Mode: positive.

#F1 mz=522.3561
60.084 (1)
86.099 (4)
104.109 (16)
125.001 (5) C2H6O4P+
166.063 (2)
184.074 (59) C5H15NO4P+
258.111 (3) C8H21NO6P+
339.291 (6) C21H39O3+
445.273 (2) C23H42O6P+ loss of C3H11NO
504.348 (34) C26H51NO6P+ loss of H2O
520.705 (5)
522.358 (100) precursor
Interpretation: Composition C26H53NO7P+; not identified further. Class: Glycerophospholipids. Estimated probability 1.00. Eluted at 112 s.

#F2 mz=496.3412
60.085 (3)
71.076 (1)
86.099 (7)
104.109 (29)
125.001 (12) C2H6O4P+
163.016 (1)
166.063 (5) C5H13NO3P+
184.074 (92) C5H15NO4P+
258.111 (6) C8H21NO6P+
313.275 (13) C19H37O3+
419.257 (5) C21H40O6P+ loss of C3H11NO
478.331 (64) C24H49NO6P+ loss of H2O
494.774 (9)
496.342 (100) precursor
Interpretation: [M+H]+ of LPC 16:0, C24H50NO7P; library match, given at the level the spectrum supports. The spectrum gives chain length, not branching or attachment site. Belongs to lysophosphatidylcholine. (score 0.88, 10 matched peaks). Eluted at 99 s.

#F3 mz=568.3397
86.099 (1)
104.109 (7)
125.001 (2) C2H6O4P+
166.064 (1)
184.074 (29) C5H15NO4P+
258.111 (1)
385.276 (1)
509.256 (1)
550.331 (12) C30H49NO6P+ loss of H2O
566.545 (2)
568.342 (100) precursor
Interpretation: Lipid: LPC 22:6 (C30H50NO7P, [M+H]+). Eluted at 82 s.

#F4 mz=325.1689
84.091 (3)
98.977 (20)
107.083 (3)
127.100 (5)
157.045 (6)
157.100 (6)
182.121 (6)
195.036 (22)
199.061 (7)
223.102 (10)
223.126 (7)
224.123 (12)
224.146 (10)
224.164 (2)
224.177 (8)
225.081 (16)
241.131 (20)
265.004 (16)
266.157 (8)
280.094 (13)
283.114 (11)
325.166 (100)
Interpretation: Unknown. Eluted at 55 s.

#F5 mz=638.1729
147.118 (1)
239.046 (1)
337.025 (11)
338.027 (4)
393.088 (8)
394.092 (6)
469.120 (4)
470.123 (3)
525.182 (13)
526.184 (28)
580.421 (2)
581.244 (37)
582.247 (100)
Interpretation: No annotation. Eluted at 162 s.

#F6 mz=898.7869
245.230 (1)
337.270 (1)
339.290 (1)
557.171 (1)
577.525 (2)
597.620 (1)
599.506 (20) C39H67O4+
600.506 (1)
601.519 (40) C39H69O4+
603.546 (1)
616.179 (7)
881.764 (13) C57H101O6+ loss of NH3
895.955 (1)
898.791 (100) precursor
Interpretation: Level 3: TG 54:5 | C57H100O6 | [M+NH4]+. Eluted at 159 s.

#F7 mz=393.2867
57.074 (1)
209.128 (5) C11H17N2O2+
218.128 (2)
219.112 (1)
275.175 (4) C16H23N2O2+
292.202 (7) C16H26N3O2+
293.186 (8) C16H25N2O3+
302.187 (12) C19H26O3+•
358.249 (3)
375.074 (4)
376.261 (100) C21H34N3O3+ loss of NH3
376.917 (3)
377.081 (16)
377.255 (6) C20H33N4O3+ loss of CH4
377.378 (7)
377.689 (3)
377.831 (1)
393.287 (8) precursor
Interpretation: Composition C21H37N4O3+; not identified further. Class: Benzene and substituted derivatives. Estimated probability 0.97. Eluted at 35 s.

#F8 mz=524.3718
60.085 (2)
71.075 (1)
86.099 (5)
104.109 (21)
125.001 (9) C2H6O4P+
163.016 (1)
166.063 (4) C5H13NO3P+
184.074 (69) C5H15NO4P+
258.111 (5) C8H21NO6P+
341.306 (10) C21H41O3+
447.288 (4) C23H44O6P+ loss of C3H11NO
504.763 (1)
506.362 (56) C26H53NO6P+ loss of H2O
522.715 (7)
524.372 (100) precursor
Interpretation: Lipid LPC 18:0 (C26H54NO7P, [M+H]+), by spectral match. Compound class: lysophosphatidylcholine. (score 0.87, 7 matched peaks). Eluted at 143 s.

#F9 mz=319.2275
93.071 (6) C7H9+
121.102 (16) C9H13+
133.102 (6) C10H13+
135.118 (7) C10H15+
139.112 (13) C9H15O+
147.118 (5) C11H15+
149.133 (4) C11H17+
151.112 (6) C10H15O+
159.118 (6) C12H15+
165.127 (4) C11H17O+
167.109 (4)
173.130 (4)
215.181 (5) C16H23+
243.213 (8) C18H27+ loss of C2H4O3
255.210 (15) C19H27+ loss of CH2O2 + H2O
261.185 (5) C17H25O2+ loss of C3H6O
271.206 (10) C19H27O+ loss of CH4O2
273.221 (36) C19H29O+ loss of CH2O2
283.210 (6)
289.218 (9) C19H29O2+ loss of CH2O
301.217 (14) C20H29O2+ loss of H2O
319.227 (100) precursor
Interpretation: Composition C20H31O3+; not identified further. Estimated probability 1.00. Eluted at 48 s.

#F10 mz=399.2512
55.058 (2)
57.072 (3)
57.083 (3)
83.087 (2) C6H11+
83.092 (1)
85.027 (2)
101.097 (7) C6H13O+ (piece *CCOCCCC)
125.005 (2)
127.108 (1)
143.011 (8) C2H8O5P+
180.980 (1)
199.072 (28) C6H16O5P+
232.980 (1)
240.996 (1)
241.110 (1)
256.970 (2)
297.124 (1)
297.146 (2)
299.161 (45) C12H28O6P+ (piece *OP(=O)(OCCOCCCC)OCCOCCCC)
299.188 (2)
338.975 (3)
399.252 (100) precursor
Interpretation: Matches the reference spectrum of Tri(butoxyethyl)phosphate. Formula C18H39O7P, ion [M+H]+, structure C(CC)COCCOP(=O)(OCCOCCCC)OCCOCCCC. Stereochemistry is not determined. (Organic acids and derivatives > Organic phosphoric acids and derivatives). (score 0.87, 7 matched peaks). Eluted at 77 s.

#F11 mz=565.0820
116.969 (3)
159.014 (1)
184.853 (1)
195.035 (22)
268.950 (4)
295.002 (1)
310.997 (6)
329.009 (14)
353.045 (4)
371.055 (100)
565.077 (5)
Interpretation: Unassigned. Eluted at 175 s.

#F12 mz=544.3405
60.084 (1)
86.099 (5)
104.109 (20)
125.000 (7) C2H6O4P+
166.063 (3)
181.026 (1)
184.074 (70) C5H15NO4P+
258.110 (3) C8H21NO6P+
361.274 (1)
526.330 (39) C28H49NO6P+ loss of H2O
542.616 (6)
544.340 (100) precursor
Interpretation: Lipid: LPC 20:4 (C28H50NO7P, [M+H]+). Eluted at 85 s.

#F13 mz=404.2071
69.037 (4)
83.051 (1)
85.030 (2)
93.071 (4)
105.071 (45) C8H9+
111.045 (2)
119.049 (2)
121.065 (39) C8H9O+
129.055 (6) C6H9O3+
147.066 (9) C6H11O4+
263.089 (1)
265.108 (1)
267.123 (18) C14H19O5+
281.102 (4) C14H17O6+
369.168 (3)
387.181 (100) C22H27O6+ loss of NH3
404.207 (16) precursor
Interpretation: C22H30NO6+; most likely C22H26O6 as [M+NH4]+. No structure assigned. Estimated probability 0.99. Eluted at 32 s.
Ranked candidates for C22H26O6 [M+NH4]+: Cc1ccc(C2OC3COC(c4ccc(C)cc4)OC3C(C(O)CO)O2)cc1 0.47; Cc1cccc(C2OC3COC(c4cccc(C)c4)OC3C(C(O)CO)O2)c1 0.06; Cc1ccccc1C1OC2COC(c3ccccc3C)OC2C(C(O)CO)O1 0.05; Cc1ccc(C2OCC(C3OC(c4ccc(C)cc4)OC3C(O)CO)O2)cc1 0.04; none of these 0.38

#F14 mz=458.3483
71.089 (3)
89.062 (5)
121.064 (6)
121.078 (2)
133.088 (6)
165.095 (9)
177.147 (2)
209.118 (7) C12H17O3+
227.128 (3)
247.207 (6) C17H27O+
271.154 (2)
291.231 (5)
314.198 (1)
315.179 (51) C16H27O6+
335.242 (1)
335.256 (3)
417.156 (3)
439.998 (2)
441.323 (100) C25H45O6+ loss of NH3
441.404 (1)
458.348 (82) precursor
Interpretation: C25H48NO6+; most likely C25H44O6 as [M+NH4]+. No structure assigned. Class: Benzene and substituted derivatives. Estimated probability 0.99. Eluted at 98 s.
Ranked candidates for C25H44O6 [M+NH4]+: CCCCCCC(C)(C)c1ccc(OCCOCCOCCOCCOCCO)cc1 0.50; CCCCCCCCCc1ccc(OCCOCCOCCOCCOCCO)cc1 0.06; CCC(C)CCC(CC)c1ccc(OCCOCCOCCOCCOCCO)cc1 0.04; CCCCCC(C)(CC)c1ccc(OCCOCCOCCOCCOCCO)cc1 0.04; none of these 0.36

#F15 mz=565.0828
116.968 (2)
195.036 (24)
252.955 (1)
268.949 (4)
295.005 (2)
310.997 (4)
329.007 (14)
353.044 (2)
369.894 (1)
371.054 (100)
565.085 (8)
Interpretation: No annotation. Eluted at 130 s.

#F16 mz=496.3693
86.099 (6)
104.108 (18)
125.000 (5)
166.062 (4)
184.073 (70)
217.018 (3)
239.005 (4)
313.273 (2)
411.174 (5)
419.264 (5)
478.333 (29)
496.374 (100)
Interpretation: No annotation. Eluted at 140 s.

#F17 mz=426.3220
133.101 (1)
145.101 (2) C11H13+
147.117 (1) C11H15+
159.118 (3) C12H15+
199.147 (2)
213.166 (4)
227.143 (1) C16H19O+
227.181 (2) C17H23+
237.164 (1)
245.153 (3)
259.171 (1)
261.187 (1)
273.183 (1)
319.243 (3)
337.253 (6) C24H33O+ loss of H11NO4
355.264 (100) C24H35O2+ loss of H9NO3
373.276 (51) C24H37O3+ loss of 2 H2O + NH3
391.286 (7) C24H39O4+ loss of H2O + NH3
426.323 (37) precursor
Interpretation: Putatively cholic acid (C24H40O5, [M+NH4]+): CC(CCC(=O)O)C1CCC2C3C(O)CC4CC(O)CCC4(C)C3CC(O)C12C. Class: Steroids and steroid derivatives. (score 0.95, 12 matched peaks). Eluted at 30 s.

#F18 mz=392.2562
57.074 (6)
57.087 (1)
116.967 (4)
149.024 (5) C8H5O3+
150.029 (1)
167.036 (2)
195.040 (4) C8H7N2O4+
195.054 (2)
207.112 (12) C11H15N2O2+
224.143 (6)
262.123 (2)
279.153 (2)
290.194 (3)
307.242 (3)
308.198 (60) C16H26N3O3+ loss of C5H8O
309.154 (1)
309.194 (5)
332.057 (2)
342.739 (3)
373.992 (3)
374.243 (34) C21H32N3O3+ loss of H2O
392.254 (100) precursor
Interpretation: C21H34N3O4+; most likely C21H33N3O4 as [M+H]+. No structure assigned. Class: Benzene and substituted derivatives. Estimated probability 0.94. Eluted at 53 s.
Ranked candidates for C21H33N3O4 [M+H]+: CC(C)(C)C(=O)Nc1cc(NC(=O)C(C)(C)C)c(O)c(NC(=O)C(C)(C)C)c1 (in silico) 0.04; CC(C)CC(=O)Nc1cc(NC(=O)CC(C)C)c(O)c(NC(=O)CC(C)C)c1 (in silico) 0.04; CCCCC(=O)Nc1cc(NC(=O)CCCC)c(O)c(NC(=O)CCCC)c1 (in silico) 0.03; none of these 0.89

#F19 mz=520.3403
60.085 (2)
86.099 (6)
104.109 (23)
125.000 (9) C2H6O4P+
163.016 (1)
166.063 (4) C5H13NO3P+
184.074 (74) C5H15NO4P+
258.111 (6) C8H21NO6P+
337.274 (7) C21H37O3+
443.256 (4) C23H40O6P+ loss of C3H11NO
502.330 (56) C26H49NO6P+ loss of H2O
518.696 (8)
520.341 (100) precursor
Interpretation: lysophosphatidylcholine; LPC 18:2; C26H50NO7P; [M+H]+. The chain is known only by its carbons and double bonds. Eluted at 84 s.

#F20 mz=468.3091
86.098 (2) C5H12N+
104.108 (5) C5H14NO+
124.999 (1) C2H6O4P+
166.062 (1)
184.072 (25) C5H15NO4P+
274.279 (3)
279.133 (1)
285.245 (1)
391.222 (2)
450.257 (1)
450.299 (11) C22H45NO6P+ loss of H2O
468.308 (100) precursor
Interpretation: Fragments are those of a lysophosphatidylcholine. Mass fits LPC 14:0, C22H46NO7P, as [M+H]+. Branching and the place of the chain on the backbone are not determined. Eluted at 72 s.

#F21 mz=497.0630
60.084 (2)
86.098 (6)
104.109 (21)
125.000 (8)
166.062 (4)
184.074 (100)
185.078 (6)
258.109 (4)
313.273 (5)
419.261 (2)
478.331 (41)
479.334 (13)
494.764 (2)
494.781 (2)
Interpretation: Unknown. Eluted at 105 s.

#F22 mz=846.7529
104.108 (1)
184.072 (1)
263.237 (1)
547.477 (19) C35H63O4+
549.488 (29) C35H65O4+
551.522 (1)
557.173 (4)
573.491 (16) C37H65O4+
575.506 (15) C37H67O4+
575.537 (1)
600.509 (2)
601.522 (15) C39H69O4+
616.186 (4)
661.621 (13)
743.325 (1)
811.722 (1)
828.541 (2)
828.571 (1)
828.602 (1)
829.730 (4) C53H97O6+ loss of NH3
844.035 (1)
846.756 (100) precursor
Interpretation: triacylglycerol; TG 50:3; C53H96O6; [M+NH4]+. Eluted at 174 s.

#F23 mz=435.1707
57.086 (2)
82.994 (1)
83.052 (2)
113.055 (1)
117.011 (7)
129.009 (3)
135.018 (1)
147.023 (4)
151.112 (1)
159.023 (3)
165.032 (21) C5H10O4P+
183.041 (35)
210.994 (2)
215.087 (1)
229.004 (54)
361.097 (1)
374.995 (2)
379.108 (13) C15H25O7P2+ loss of C4H8
417.159 (5) C19H31O6P2+ loss of H2O
435.171 (100) precursor
Interpretation: C19H33O7P2+; most likely C19H32O7P2 as [M+H]+. No structure assigned. Class: Benzene and substituted derivatives. Estimated probability 0.94. Eluted at 112 s.
Ranked candidates for C19H32O7P2 [M+H]+: CC(C)(C)c1ccc(OP2OCC(CO)(COP(O)O)CO2)c(C(C)(C)C)c1 (in silico) 0.20; none of these 0.80

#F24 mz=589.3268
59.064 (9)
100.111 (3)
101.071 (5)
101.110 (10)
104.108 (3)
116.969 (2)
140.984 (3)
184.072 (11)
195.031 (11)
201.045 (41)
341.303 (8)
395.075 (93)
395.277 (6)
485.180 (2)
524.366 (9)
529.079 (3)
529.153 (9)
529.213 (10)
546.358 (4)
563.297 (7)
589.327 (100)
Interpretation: No annotation. Eluted at 135 s.

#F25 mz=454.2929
62.062 (1)
123.117 (1)
155.011 (1)
198.054 (1)
216.059 (3)
239.238 (2)
282.281 (6) C18H36NO+
312.298 (2)
313.274 (81) C19H37O3+
314.027 (2)
393.241 (7) C19H38O6P+ loss of C2H7NO
436.282 (25) C21H43NO6P+ loss of H2O
454.294 (100) precursor
Interpretation: LPE 16:0, C21H44NO7P, [M+H]+; lysophosphatidylethanolamine by its class-specific fragments. Eluted at 107 s.

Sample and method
Source given for the study: Homo sapiens/Rattus norvegicus
Method: QTOF positive mode
Project: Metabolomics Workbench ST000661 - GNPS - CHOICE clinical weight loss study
